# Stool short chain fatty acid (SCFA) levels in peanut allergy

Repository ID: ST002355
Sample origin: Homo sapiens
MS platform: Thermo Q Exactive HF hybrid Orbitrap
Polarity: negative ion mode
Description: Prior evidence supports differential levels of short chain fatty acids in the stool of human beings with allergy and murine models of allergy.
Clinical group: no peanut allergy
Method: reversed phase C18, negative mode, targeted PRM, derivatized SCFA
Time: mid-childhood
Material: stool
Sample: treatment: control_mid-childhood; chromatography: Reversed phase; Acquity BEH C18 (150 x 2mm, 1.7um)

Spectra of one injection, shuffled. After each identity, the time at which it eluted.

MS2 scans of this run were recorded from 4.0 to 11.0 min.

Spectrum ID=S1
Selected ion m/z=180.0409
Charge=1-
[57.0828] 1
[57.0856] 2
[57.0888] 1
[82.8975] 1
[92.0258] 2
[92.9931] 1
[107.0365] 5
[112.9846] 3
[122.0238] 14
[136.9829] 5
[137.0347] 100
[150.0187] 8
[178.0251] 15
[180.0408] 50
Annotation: Likely formula C7H7N3O3 ([M-H]-, ion C7H6N3O3-). Observed at 5.6 min.
Annotated peaks: 122.0238 C6H4NO2- | 137.0347 C6H5N2O2- | 180.0408 C7H6N3O3- (precursor)
Structure candidates for C7H7N3O3 [M-H]-, most likely first: N-(4-nitroanilino)formamide, O=CNNc1ccc([N+](=O)[O-])cc1 (0.23) | 2-hydrazinyl-5-nitrobenzaldehyde, NNc1ccc([N+](=O)[O-])cc1C=O (0.05) | none of these (0.72)

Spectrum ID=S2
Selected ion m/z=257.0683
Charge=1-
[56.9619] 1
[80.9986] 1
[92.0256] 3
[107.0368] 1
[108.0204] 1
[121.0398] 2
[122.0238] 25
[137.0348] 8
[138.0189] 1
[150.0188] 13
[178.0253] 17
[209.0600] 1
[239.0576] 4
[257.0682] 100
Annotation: Likely formula C12H10N4O3 ([M-H]-, ion C12H9N4O3-). Observed at 6.2 min.
Annotated peaks: 92.0256 C4H2N3- | 107.0368 C4H3N4- | 108.0204 C4H2N3O- | 121.0398 C6H5N2O- | 122.0238 C6H4NO2- | 137.0348 C6H5N2O2- | 138.0189 C6H4NO3- | 150.0188 C7H4NO3- | 178.0253 C7H4N3O3- | 257.0682 C12H9N4O3- (precursor)
Structure candidates for C12H10N4O3 [M-H]-, most likely first: N'-(4-nitrophenyl)pyridine-4-carbohydrazide, O=C(NNc1ccc([N+](=O)[O-])cc1)c1ccncc1 (0.19) | N'-(4-nitrophenyl)pyridine-3-carbohydrazide, O=C(NNc1ccc([N+](=O)[O-])cc1)c1cccnc1 (0.13) | N'-(4-nitrophenyl)pyridine-2-carbohydrazide, O=C(NNc1ccc([N+](=O)[O-])cc1)c1ccccn1 (0.09) | none of these (0.59)

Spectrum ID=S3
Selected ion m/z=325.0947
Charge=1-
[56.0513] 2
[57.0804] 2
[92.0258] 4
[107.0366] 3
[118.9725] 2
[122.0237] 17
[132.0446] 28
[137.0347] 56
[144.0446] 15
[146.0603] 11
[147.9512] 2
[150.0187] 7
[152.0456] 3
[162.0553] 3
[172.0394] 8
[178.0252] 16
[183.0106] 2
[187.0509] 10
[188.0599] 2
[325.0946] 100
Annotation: Composition C16H13N4O4-; not identified further. Observed at 8.3 min.
Annotated peaks: 92.0258 C4H2N3- | 107.0366 C4H3N4- | 122.0237 C6H4NO2- | 132.0446 C8H6NO- | 137.0347 C6H5N2O2- | 144.0446 C9H6NO- | 146.0603 C9H8NO- | 150.0187 C7H4NO3- | 152.0456 C6H6N3O2- | 162.0553 C9H8NO2- | 172.0394 C10H6NO2- | 178.0252 C7H4N3O3- | 187.0509 C10H7N2O2- | 325.0946 C16H13N4O4- (precursor)

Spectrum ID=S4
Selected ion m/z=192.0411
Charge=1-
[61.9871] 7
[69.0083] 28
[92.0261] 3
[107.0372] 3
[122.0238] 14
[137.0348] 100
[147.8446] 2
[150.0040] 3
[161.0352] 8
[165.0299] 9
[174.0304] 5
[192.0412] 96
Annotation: Likely formula C8H7N3O3 ([M-H]-, ion C8H6N3O3-). Likely class: Benzene and substituted derivatives. Observed at 9.8 min.
Annotated peaks: 69.0083 C2HN2O- | 122.0238 C6H4NO2- | 137.0348 C6H5N2O2- | 165.0299 C7H5N2O3- | 192.0412 C8H6N3O3- (precursor)

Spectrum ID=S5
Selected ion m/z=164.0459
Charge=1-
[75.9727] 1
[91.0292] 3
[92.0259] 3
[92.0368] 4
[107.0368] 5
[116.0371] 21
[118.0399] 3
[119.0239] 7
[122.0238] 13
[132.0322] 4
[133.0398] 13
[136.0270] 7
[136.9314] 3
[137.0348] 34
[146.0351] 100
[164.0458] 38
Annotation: Best ion formula, uncertain: C7H6N3O2-. Likely class: Benzene and substituted derivatives. Observed at 10.1 min.
Annotated peaks: 122.0238 C6H4NO2- | 137.0348 C6H5N2O2- | 146.0351 C7H4N3O- | 164.0458 C7H6N3O2- (precursor)
